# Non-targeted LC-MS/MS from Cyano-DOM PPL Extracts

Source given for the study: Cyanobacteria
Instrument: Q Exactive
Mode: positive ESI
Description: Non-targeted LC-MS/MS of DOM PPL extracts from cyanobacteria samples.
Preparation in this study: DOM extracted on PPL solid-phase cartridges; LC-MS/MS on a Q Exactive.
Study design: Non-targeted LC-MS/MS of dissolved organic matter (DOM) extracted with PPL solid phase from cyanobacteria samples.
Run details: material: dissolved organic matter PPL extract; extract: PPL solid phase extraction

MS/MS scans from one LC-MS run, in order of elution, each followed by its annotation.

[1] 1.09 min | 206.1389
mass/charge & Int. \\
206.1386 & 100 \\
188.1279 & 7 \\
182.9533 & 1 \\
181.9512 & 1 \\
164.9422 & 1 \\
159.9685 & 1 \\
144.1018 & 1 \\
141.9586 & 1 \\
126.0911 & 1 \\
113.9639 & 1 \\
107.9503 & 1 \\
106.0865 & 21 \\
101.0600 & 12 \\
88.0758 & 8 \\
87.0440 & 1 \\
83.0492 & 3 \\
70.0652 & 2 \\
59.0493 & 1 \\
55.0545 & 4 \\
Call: Likely formula C9H19NO4 ([M+H]+, ion C9H20NO4+). (p = 0.90).
Peaks: 206.1386 C9H20NO4+ precursor | 188.1279 C9H18NO3+ loss of H2O | 144.1018 C7H14NO2+ loss of C2H6O2 | 106.0865 C4H12NO2+ | 101.0600 C5H9O2+ | 88.0758 C4H10NO+ | 83.0492 C5H7O+ | 70.0652 C4H8N+ | 55.0545 C4H7+
Ranked candidates for C9H19NO4 [M+H]+: 4-[bis(2-hydroxyethyl)amino]pentanoic acid, CC(CCC(=O)O)N(CCO)CCO 0.18 | 5-[bis(2-hydroxyethyl)amino]pentanoic acid, O=C(O)CCCCN(CCO)CCO 0.09 | other 0.73

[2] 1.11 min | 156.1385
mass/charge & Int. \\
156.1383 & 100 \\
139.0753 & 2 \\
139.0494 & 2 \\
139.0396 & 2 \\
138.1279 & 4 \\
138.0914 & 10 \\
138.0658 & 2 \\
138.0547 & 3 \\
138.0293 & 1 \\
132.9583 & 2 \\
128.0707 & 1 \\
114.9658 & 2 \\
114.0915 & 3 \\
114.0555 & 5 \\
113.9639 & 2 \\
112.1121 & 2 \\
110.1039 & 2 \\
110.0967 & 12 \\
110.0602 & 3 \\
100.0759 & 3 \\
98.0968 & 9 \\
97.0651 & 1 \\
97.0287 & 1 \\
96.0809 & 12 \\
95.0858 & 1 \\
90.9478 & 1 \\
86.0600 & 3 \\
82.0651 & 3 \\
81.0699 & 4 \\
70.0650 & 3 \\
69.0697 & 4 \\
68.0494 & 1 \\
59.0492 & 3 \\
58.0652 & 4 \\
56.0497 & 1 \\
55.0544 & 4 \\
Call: Composition C9H18NO+; not identified further. May be an in-source fragment. (p = 1.00).
Peaks: 156.1383 C9H18NO+ precursor | 138.1279 C9H16N+ loss of H2O | 114.0915 C6H12NO+ loss of C3H6 | 112.1121 C7H14N+ loss of C2H4O | 110.0967 C7H12N+ loss of C2H6O | 100.0759 C5H10NO+ loss of C4H8 | 98.0968 C6H12N+ loss of C3H6O | 97.0651 C6H9O+ loss of C3H9N | 96.0809 C6H10N+ loss of C3H8O | 95.0858 C7H11+ loss of C2H7NO | 86.0600 C4H8NO+ loss of C5H10 | 82.0651 C5H8N+ loss of C4H10O | 81.0699 C6H9+ loss of C3H9NO | 70.0650 C4H8N+ loss of C5H10O | 69.0697 C5H9+ loss of C4H9NO | 68.0494 C4H6N+ loss of C5H12O | 59.0492 C3H7O+ loss of C6H11N | 58.0652 C3H8N+ loss of C6H10O | 56.0497 C3H6N+ | 55.0544 C4H7+

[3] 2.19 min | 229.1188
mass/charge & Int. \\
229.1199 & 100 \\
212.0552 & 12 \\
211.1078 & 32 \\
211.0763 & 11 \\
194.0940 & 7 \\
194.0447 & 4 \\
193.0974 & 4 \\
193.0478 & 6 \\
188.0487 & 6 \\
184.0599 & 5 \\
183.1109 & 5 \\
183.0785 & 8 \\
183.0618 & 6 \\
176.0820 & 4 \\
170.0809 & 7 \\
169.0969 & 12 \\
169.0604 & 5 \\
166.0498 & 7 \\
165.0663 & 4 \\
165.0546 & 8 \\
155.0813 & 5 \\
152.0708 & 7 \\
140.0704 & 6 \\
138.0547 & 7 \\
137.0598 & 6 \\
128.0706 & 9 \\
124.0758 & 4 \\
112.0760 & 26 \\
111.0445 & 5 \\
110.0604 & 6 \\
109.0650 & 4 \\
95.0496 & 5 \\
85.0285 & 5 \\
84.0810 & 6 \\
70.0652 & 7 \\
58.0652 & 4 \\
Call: Likely formula C10H16N2O4 ([M+H]+, ion C10H17N2O4+). (p = 0.75).
Peaks: 229.1199 C10H17N2O4+ precursor | 211.1078 C10H15N2O3+ loss of H2O | 193.0974 C10H13N2O2+ loss of 2 H2O | 184.0599 C8H10NO4+ loss of C2H7N | 170.0809 C8H12NO3+ loss of C2H5NO | 169.0969 C8H13N2O2+ loss of C2H4O2 | 169.0604 C7H9N2O3+ loss of C3H8O | 166.0498 C8H8NO3+ loss of C2H9NO | 165.0663 C8H9N2O2+ loss of C2H8O2 | 165.0546 C9H9O3+ loss of CH8N2O | 155.0813 C7H11N2O2+ loss of C3H6O2 | 152.0708 C8H10NO2+ loss of C2H7NO2 | 140.0704 C7H10NO2+ loss of C3H7NO2 | 138.0547 C7H8NO2+ loss of C3H9NO2 | 137.0598 C8H9O2+ loss of C2H8N2O2 | 128.0706 C6H10NO2+ | 124.0758 C7H10NO+ | 112.0760 C6H10NO+ | 111.0445 C6H7O2+ | 110.0604 C6H8NO+ | 109.0650 C7H9O+ | 95.0496 C6H7O+ | 85.0285 C4H5O2+ | 84.0810 C5H10N+ | 70.0652 C4H8N+ | 58.0652 C3H8N+

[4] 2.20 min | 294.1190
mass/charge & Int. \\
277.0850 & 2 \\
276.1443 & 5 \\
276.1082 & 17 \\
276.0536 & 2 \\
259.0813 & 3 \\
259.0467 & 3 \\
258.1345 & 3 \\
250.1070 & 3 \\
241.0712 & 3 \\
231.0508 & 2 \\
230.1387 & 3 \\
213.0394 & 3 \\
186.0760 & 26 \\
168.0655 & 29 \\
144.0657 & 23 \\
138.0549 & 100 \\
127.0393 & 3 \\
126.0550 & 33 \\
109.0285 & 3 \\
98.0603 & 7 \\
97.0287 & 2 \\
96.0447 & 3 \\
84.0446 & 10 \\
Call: Neutral formula C11H19NO8 ([M+H]+); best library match N-Acetylmuramic Acid, SMILES CC(=O)NC1C(O)OC(CO)C(O)C1OC(C)C(=O)O. Belongs to Organooxygen compounds.
Peaks: 276.1082 C11H18NO7+ loss of H2O | 186.0760 C8H12NO4+ | 168.0655 C8H10NO3+ | 144.0657 C6H10NO3+ | 138.0549 C7H8NO2+ | 127.0393 C6H7O3+ | 126.0550 C6H8NO2+ | 109.0285 C6H5O2+ | 98.0603 C5H8NO+ | 97.0287 C5H5O2+ | 96.0447 C5H6NO+ | 84.0446 C4H6NO+

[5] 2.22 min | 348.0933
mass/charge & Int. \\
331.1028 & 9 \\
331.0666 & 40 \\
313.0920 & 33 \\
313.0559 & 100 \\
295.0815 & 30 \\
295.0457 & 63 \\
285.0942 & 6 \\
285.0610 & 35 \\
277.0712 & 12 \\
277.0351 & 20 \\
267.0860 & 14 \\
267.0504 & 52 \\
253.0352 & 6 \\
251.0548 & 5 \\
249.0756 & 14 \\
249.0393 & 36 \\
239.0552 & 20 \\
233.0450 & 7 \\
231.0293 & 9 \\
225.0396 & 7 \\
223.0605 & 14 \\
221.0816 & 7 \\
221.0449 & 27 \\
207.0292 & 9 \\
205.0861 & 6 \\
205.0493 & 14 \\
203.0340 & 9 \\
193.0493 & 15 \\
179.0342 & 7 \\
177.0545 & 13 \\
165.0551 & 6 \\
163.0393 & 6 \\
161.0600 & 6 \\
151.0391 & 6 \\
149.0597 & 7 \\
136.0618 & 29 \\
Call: Likely formula C13H14O10 ([M+NH4]+, ion C13H18NO10+). Class: Carboxylic acids and derivatives. (p = 0.99).
Peaks: 331.0666 C13H15O10+ loss of NH3 | 313.0559 C13H13O9+ loss of H2O + NH3 | 295.0457 C13H11O8+ loss of 2 H2O + NH3 | 285.0610 C12H13O8+ loss of CH5NO2 | 277.0351 C13H9O7+ loss of H9NO3 | 267.0504 C12H11O7+ loss of CH7NO3 | 253.0352 C11H9O7+ loss of C2H9NO3 | 251.0548 C12H11O6+ loss of CH7NO4 | 249.0393 C12H9O6+ loss of CH9NO4 | 239.0552 C11H11O6+ | 233.0450 C12H9O5+ | 231.0293 C12H7O5+ | 225.0396 C10H9O6+ | 223.0605 C11H11O5+ | 221.0816 C12H13O4+ | 221.0449 C11H9O5+ | 207.0292 C10H7O5+ | 205.0861 C12H13O3+ | 205.0493 C11H9O4+ | 203.0340 C11H7O4+ | 193.0493 C10H9O4+ | 179.0342 C9H7O4+ | 177.0545 C10H9O3+ | 165.0551 C9H9O3+ | 163.0393 C9H7O3+ | 161.0600 C10H9O2+ | 151.0391 C8H7O3+ | 149.0597 C9H9O2+

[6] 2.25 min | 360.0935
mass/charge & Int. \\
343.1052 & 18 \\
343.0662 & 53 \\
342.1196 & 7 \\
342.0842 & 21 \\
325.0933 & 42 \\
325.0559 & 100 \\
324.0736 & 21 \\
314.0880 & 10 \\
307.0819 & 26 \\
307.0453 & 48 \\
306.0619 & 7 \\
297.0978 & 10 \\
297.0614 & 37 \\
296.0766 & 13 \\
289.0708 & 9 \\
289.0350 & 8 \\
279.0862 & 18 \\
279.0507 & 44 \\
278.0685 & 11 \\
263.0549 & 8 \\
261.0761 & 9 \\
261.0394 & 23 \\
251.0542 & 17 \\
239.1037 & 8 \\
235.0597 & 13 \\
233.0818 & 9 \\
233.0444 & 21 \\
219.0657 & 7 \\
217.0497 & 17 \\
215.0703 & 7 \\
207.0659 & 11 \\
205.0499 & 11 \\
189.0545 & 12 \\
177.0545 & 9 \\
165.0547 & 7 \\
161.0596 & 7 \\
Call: Composition C14H18NO10+; not identified further. (p = 1.00).
Peaks: 343.0662 C14H15O10+ loss of NH3 | 342.0842 C14H16NO9+ loss of H2O | 325.0559 C14H13O9+ loss of H2O + NH3 | 324.0736 C14H14NO8+ loss of 2 H2O | 314.0880 C13H16NO8+ loss of CH2O2 | 307.0453 C14H11O8+ loss of 2 H2O + NH3 | 306.0619 C14H12NO7+ loss of 3 H2O | 297.0614 C13H13O8+ loss of CH5NO2 | 296.0766 C13H14NO7+ loss of CH2O2 + H2O | 289.0350 C14H9O7+ loss of H9NO3 | 279.0507 C13H11O7+ loss of CH7NO3 | 263.0549 C13H11O6+ loss of CH7NO4 | 261.0394 C13H9O6+ loss of CH9NO4 | 251.0542 C12H11O6+ | 235.0597 C12H11O5+ | 233.0818 C13H13O4+ | 233.0444 C12H9O5+ | 219.0657 C12H11O4+ | 217.0497 C12H9O4+ | 215.0703 C13H11O3+ | 207.0659 C11H11O4+ | 205.0499 C11H9O4+ | 189.0545 C11H9O3+ | 177.0545 C10H9O3+ | 165.0547 C9H9O3+ | 161.0596 C10H9O2+

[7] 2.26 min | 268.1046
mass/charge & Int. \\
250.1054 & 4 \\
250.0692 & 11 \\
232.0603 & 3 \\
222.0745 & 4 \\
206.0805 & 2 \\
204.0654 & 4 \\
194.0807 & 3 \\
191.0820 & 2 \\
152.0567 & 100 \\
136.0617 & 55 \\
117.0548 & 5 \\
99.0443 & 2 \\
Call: Likely formula C10H13N5O4 ([M+H]+, ion C10H14N5O4+). (p = 0.98).
Peaks: 250.0692 C10H10N4O4+• | 152.0567 C5H6N5O+ | 136.0617 C5H6N5+ | 117.0548 C5H9O3+

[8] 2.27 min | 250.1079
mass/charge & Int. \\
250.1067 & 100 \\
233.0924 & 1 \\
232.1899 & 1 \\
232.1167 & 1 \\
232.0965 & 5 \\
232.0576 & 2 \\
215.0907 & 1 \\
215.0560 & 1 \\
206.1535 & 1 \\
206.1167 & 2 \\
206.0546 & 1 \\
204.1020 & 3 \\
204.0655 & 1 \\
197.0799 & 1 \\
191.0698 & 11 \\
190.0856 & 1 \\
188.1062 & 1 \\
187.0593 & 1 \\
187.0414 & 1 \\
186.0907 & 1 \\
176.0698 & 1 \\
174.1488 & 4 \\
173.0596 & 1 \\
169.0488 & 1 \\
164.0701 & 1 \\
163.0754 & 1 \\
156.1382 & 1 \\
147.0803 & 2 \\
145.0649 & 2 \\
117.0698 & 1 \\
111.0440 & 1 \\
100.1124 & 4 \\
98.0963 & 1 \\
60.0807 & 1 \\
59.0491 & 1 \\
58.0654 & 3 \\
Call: Composition C13H16NO4+; not identified further. (p = 0.91).
Peaks: 250.1067 C13H16NO4+ precursor | 232.0965 C13H14NO3+ loss of H2O | 206.1167 C12H16NO2+ loss of CO2 | 204.1020 C12H14NO2+ loss of CH2O2 | 204.0655 C11H10NO3+ loss of C2H6O | 197.0799 C10H13O4+ loss of C3H3N | 191.0698 C11H11O3+ loss of C2H5NO | 190.0856 C11H12NO2+ loss of C2H4O2 | 188.1062 C12H14NO+ loss of CH2O3 | 186.0907 C12H12NO+ loss of CH2O2 + H2O | 176.0698 C10H10NO2+ loss of C3H6O2 | 173.0596 C11H9O2+ loss of C2H7NO2 | 169.0488 C8H9O4+ loss of C5H7N | 164.0701 C9H10NO2+ loss of C4H6O2 | 163.0754 C10H11O2+ loss of C3H5NO2 | 147.0803 C10H11O+ | 145.0649 C10H9O+ | 117.0698 C9H9+ | 111.0440 C6H7O2+ | 98.0963 C6H12N+ | 60.0807 C3H10N+ | 59.0491 C3H7O+ | 58.0654 C3H8N+
